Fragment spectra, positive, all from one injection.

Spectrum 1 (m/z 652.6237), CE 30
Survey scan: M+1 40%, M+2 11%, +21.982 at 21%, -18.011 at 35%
strong (>30%): 250.253 [C17H32N+]
medium (5-30%): 616.603 [C41H78NO2+ loss of 2 H2O] 604.604 268.263 [C17H34NO+] 238.253 [C16H32N+] 88.112 [C5H14N+]
weak (<5%): 634.611 [C41H80NO3+ loss of H2O] 251.258 121.101 102.127 [C6H16N+]
What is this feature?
Ion C41H82NO4+, likely [M+H]+ of C41H81NO4; structure open. Likely class: Sphingolipids. Estimated probability 0.99. It comes off at 1090 s.

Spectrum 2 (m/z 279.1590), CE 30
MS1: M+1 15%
strong (>30%): 149.023 [C8H5O3+ loss of C8H18O]
weak (<5%): 232.257 118.847
Which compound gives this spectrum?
The ion is C16H23O4+. Likely class: Benzene and substituted derivatives. Estimated probability 0.94. It comes off at 1090 s.
Chance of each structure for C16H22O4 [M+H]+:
  Diisobutyl phthalate, CC(C)COC(=O)c1ccccc1C(=O)OCC(C)C: 0.26
  Dibutyl phthalate, CCCCOC(=O)c1ccccc1C(=O)OCCCC: 0.06
  Octyl hydrogen phthalate, CCCCCCCCOC(=O)c1ccccc1C(=O)O: 0.04
  other: 0.64

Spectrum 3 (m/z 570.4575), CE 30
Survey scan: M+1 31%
strong (>30%): 177.113 133.086 [C6H13O3+] 89.060 [C4H9O2+]
medium (5-30%): 415.226 371.230 284.263 88.112
Annotation?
Ion C29H64NO9+, likely [M+NH4]+ of C29H60O9; structure open. Likely class: Organooxygen compounds. Estimated probability 0.94. It comes off at 1091 s.
Chance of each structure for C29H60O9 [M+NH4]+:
  CCCCCCCCCCCC(C)OCCOCCOCCOCCOCCOCCOCCOCCO: 0.26
  CCCCCCCCCCCCCOCCOCCOCCOCCOCCOCCOCCOCCO: 0.14
  CCCCCCCCCCC(CC)OCCOCCOCCOCCOCCOCCOCCOCCO (in silico): 0.04
  CCCCCCC(CCCCCC)OCCOCCOCCOCCOCCOCCOCCOCCO (in silico): 0.03
  other: 0.53

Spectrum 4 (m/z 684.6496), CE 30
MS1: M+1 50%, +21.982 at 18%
strong (>30%): 666.639 [C42H84NO4+ loss of H2O] 648.629 [C42H82NO3+ loss of 2 H2O] 286.275 268.263 [C17H34NO+] 250.253 [C17H32N+]
medium (5-30%): 667.641 630.622 251.237 [C17H31O+] 238.253 [C16H32N+] 161.060
Best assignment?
Ion C42H86NO5+, likely [M+H]+ of C42H85NO5; structure open. Likely class: Sphingolipids. Estimated probability 0.99. It comes off at 1091 s.

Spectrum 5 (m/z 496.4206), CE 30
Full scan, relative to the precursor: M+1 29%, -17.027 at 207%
strong (>30%): 283.174 [C12H27O7+] 133.086 89.059
medium (5-30%): 244.941 97.953 88.112
What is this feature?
The ion is C26H58NO7+. Estimated probability 0.92. It comes off at 1091 s.

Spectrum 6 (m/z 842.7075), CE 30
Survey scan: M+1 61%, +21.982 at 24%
strong (>30%): 250.253 [C17H32N+]
medium (5-30%): 662.650 646.647 [C43H84NO2+ loss of C6H12O7] 644.631 [C43H82NO2+ loss of C6H14O7] 632.633 [C42H82NO2+] 412.413 [C26H54NO2+] 268.264 [C17H34NO+] 250.284 238.253 [C16H32N+] 88.112 [C5H14N+]
Annotation?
[M+H]+ of HexCer 43:1;O3, C49H95NO9. Estimated probability 0.96. It comes off at 1091 s.

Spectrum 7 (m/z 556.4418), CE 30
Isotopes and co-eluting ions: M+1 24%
strong (>30%): 133.086 [C6H13O3+] 89.059 [C4H9O2+] 88.112
medium (5-30%): 371.227 [C16H35O9+ loss of C12H27N] 177.112 [C8H17O4+]
What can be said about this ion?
The ion is C28H62NO9+. Likely class: Organooxygen compounds. Estimated probability 1.00. It comes off at 1091 s.

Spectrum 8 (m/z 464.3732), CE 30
strong (>30%): 88.112 [C5H14N+] 74.096 [C4H12N+]
medium (5-30%): 461.518 144.873 102.128 [C6H16N+] 59.060
Identity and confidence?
The ion is C28H50NO4+. Estimated probability 0.98. It comes off at 1093 s.

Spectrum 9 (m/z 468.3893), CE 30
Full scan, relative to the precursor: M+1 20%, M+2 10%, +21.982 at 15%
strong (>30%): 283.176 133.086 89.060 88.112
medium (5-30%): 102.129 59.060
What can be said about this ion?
The ion is C24H54NO7+. Likely class: Organooxygen compounds. Estimated probability 0.98. It comes off at 1093 s.

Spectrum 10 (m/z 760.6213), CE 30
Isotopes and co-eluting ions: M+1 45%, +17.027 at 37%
strong (>30%): 460.071 184.073 [C5H15NO4P+] 133.086 89.060 85.101 [C6H13+]
What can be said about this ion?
[M+H]+ of PC O-35:1, C43H86NO7P (rule-based lipid annotation). Only the total of carbons and double bonds is known. It comes off at 1093 s.

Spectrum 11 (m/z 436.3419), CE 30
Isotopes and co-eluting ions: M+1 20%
strong (>30%): 167.034 [C8H7O4+] 149.023 [C8H5O3+]
medium (5-30%): 324.088 88.112 74.097 71.085 [C5H11+] 59.060 57.070 [C4H9+]
Identity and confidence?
Ion C26H46NO4+, likely [M+NH4]+ of C26H42O4; structure open. Likely class: Benzene and substituted derivatives. Estimated probability 0.90. It comes off at 1093 s.
Chance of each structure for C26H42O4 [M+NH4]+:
  Dinonyl phthalate, CCCCCCCCCOC(=O)c1ccccc1C(=O)OCCCCCCCCC: 0.11
  Octyl decyl phthalate, CCCCCCCCCCOC(=O)c1ccccc1C(=O)OCCCCCCCC: 0.05
  1-O-heptyl 2-O-undecyl benzene-1,2-dicarboxylate, CCCCCCCCCCCOC(=O)c1ccccc1C(=O)OCCCCCCC: 0.04
  bis(2-ethylheptyl) benzene-1,2-dicarboxylate, CCCCCC(CC)COC(=O)c1ccccc1C(=O)OCC(CC)CCCCC: 0.03
  other: 0.77

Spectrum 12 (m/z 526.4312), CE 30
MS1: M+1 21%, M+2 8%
strong (>30%): 177.112 133.086 89.060 88.112
medium (5-30%): 327.201 [C14H31O8+ loss of C13H29N] 233.010 209.761 171.950 82.012 59.060
What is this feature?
The ion is C27H60NO8+. Likely class: Organooxygen compounds. Estimated probability 0.99. It comes off at 1094 s.

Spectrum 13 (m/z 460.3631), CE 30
strong (>30%): 383.313 159.066 [C7H11O4+] 119.085 [C9H11+] 102.128 88.112
medium (5-30%): 343.904 302.219 224.166 131.033 [C5H7O4+] 59.060
Best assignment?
The ion is C25H50NO6+. Estimated probability 0.96. It comes off at 1094 s.

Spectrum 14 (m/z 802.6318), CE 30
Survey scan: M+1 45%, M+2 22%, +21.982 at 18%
strong (>30%): 661.613 [C43H81O4+ loss of C2H8NO4P]
medium (5-30%): 662.617 184.073 [C5H15NO4P+] 109.101 [C8H13+] 97.101 [C7H13+] 95.085 [C7H11+]
weak (<5%): 308.295 265.253 [C18H33O+] 123.117 111.116
Best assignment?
The ion is C45H89NO8P+. Likely class: Glycerophospholipids. Estimated probability 1.00. It comes off at 1095 s.

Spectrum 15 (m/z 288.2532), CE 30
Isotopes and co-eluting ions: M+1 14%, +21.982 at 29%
strong (>30%): 106.086 [C4H12NO2+ loss of C12H22O] 88.076 [C4H10NO+]
medium (5-30%): 288.252 [C16H34NO3+ precursor] 260.124 227.202 57.020
Best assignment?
Lauryl diethanolamide, CCCCCCCCCCCC(=O)N(CCO)CCO or a close isomer (C16H33NO3, [M+H]+). Likely class: Fatty Acyls. Estimated probability 0.99. It comes off at 1095 s.
Chance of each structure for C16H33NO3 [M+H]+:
  Lauryl diethanolamide, CCCCCCCCCCCC(=O)N(CCO)CCO: 0.16
  other: 0.84

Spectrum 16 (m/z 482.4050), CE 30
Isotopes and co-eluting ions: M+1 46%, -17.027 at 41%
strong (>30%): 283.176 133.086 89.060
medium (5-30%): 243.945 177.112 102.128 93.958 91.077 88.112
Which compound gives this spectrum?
The ion is C25H56NO7+. Likely class: Organooxygen compounds. Estimated probability 0.98. It comes off at 1095 s.

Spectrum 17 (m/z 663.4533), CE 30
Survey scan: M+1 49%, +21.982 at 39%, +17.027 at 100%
strong (>30%): 551.328 [C34H48O4P+ loss of C8H16] 495.266 [C30H40O4P+ loss of C12H24] 439.203 [C26H32O4P+]
medium (5-30%): 607.390 [C38H56O4P+ loss of C4H8]
weak (<5%): 663.446 [C42H64O4P+ precursor] 410.655 383.140 [C22H24O4P+] 136.992 88.112
Which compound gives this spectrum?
[M+H]+, C42H63O4P, CC(C)(C)c1ccc(OP(=O)(Oc2ccc(C(C)(C)C)cc2C(C)(C)C)Oc2ccc(C(C)(C)C)cc2C(C)(C)C)c(C(C)(C)C)c1, Tris(2,4-di-tert-butylphenyl)phosphate [level 2]. Compound class: Organic acids and derivatives / Organic phosphoric acids and derivatives. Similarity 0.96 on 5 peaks. It comes off at 1096 s.

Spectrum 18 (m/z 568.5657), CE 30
strong (>30%): 568.566 [C36H74NO3+ precursor] 284.295 [C18H38NO+]
medium (5-30%): 312.326 [C20H42NO+] 311.295 283.751 102.127 [C6H16N+] 88.112 [C5H14N+]
Annotation?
The ion is C36H74NO3+. Estimated probability 0.99. It comes off at 1096 s.

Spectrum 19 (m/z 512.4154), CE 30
strong (>30%): 327.201 [C14H31O8+ loss of C12H27N] 256.263 [C16H34NO+] 133.086 [C6H13O3+] 89.060 [C4H9O2+] 88.112 59.060
medium (5-30%): 435.069 431.948 177.112 [C8H17O4+] 68.058
Best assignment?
The ion is C26H58NO8+. Likely class: Organooxygen compounds. Estimated probability 0.99. It comes off at 1096 s.

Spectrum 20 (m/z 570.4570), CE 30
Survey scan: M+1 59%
strong (>30%): 133.086 [C6H13O3+] 89.059 [C4H9O2+]
medium (5-30%): 371.227 [C16H35O9+ loss of C13H29N] 218.017 177.112 [C8H17O4+] 161.891 149.835 88.112 72.887
Best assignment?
The ion is C29H64NO9+. Likely class: Organooxygen compounds. Estimated probability 0.97. It comes off at 1097 s.

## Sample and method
Organism: Caenorhabditis elegans
Mass spectrometer: Thermo Orbitrap ID-X Tribrid
This injection: genotype: osm-8(dr170) mutant; time: day 1 adult; medium: NGM plates with OP50, 51 mM NaCl; material: whole worms (day 1 adults); method: positive mode lipidomics, C18; sample source: C.Elegans tissue
Data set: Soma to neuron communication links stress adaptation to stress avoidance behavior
